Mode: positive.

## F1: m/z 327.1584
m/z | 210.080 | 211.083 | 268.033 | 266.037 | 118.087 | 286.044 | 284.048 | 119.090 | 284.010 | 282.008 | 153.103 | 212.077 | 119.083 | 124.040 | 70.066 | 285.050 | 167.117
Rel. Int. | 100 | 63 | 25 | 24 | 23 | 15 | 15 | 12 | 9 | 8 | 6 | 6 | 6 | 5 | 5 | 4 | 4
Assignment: No confident match or formula. RT = 1.3 min

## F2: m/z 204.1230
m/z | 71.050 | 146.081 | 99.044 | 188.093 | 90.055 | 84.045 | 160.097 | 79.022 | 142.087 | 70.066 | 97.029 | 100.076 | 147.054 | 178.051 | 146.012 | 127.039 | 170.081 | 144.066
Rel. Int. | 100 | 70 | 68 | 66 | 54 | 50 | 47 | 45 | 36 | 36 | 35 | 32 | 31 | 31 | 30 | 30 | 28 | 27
label | C4H7O+ | C6H12NO3+ | C5H7O2+ | C8H14NO4+ | C3H8NO2+ | C4H6NO+ | C7H14NO3+ | - | C7H12NO2+ | C4H8N+ | C5H5O2+ | C5H10NO+ | - | - | - | C6H7O3+ | C8H12NO3+ | C6H10NO3+
Assignment: Ion formula C9H18NO4+; adduct and structure open. RT = 1.3 min

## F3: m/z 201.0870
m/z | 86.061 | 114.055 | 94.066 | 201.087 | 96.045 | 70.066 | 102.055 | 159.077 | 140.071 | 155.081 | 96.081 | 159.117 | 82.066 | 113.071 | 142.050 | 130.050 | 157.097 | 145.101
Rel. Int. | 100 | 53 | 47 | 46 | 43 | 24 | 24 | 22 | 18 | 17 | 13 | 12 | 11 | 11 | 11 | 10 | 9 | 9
label | C4H8NO+ | C5H8NO2+ | C6H8N+ | C8H13N2O4+ precursor | C5H6NO+ | C4H8N+ | C4H8NO2+ | C6H11N2O3+ | C7H10NO2+ | C7H11N2O2+ | C6H10N+ | - | C5H8N+ | C5H9N2O+ | C6H8NO3+ | C5H8NO3+ | C7H13N2O2+ | -
Assignment: Ion formula C8H13N2O4+; adduct and structure open. RT = 1.6 min.
Chance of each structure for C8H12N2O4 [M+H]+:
NC(CC1CN2C(=O)CC2O1)C(=O)O, p=0.16
not listed, p=0.84

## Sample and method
Sample origin: Streptomyces scabies
MS platform: Q Exactive
Study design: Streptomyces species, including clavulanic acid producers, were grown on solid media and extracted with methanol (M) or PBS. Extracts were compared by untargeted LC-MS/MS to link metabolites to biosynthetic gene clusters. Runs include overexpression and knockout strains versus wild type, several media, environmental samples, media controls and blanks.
Sample metadata: extract: methanol; medium: MYM; genotype: wild type
Study: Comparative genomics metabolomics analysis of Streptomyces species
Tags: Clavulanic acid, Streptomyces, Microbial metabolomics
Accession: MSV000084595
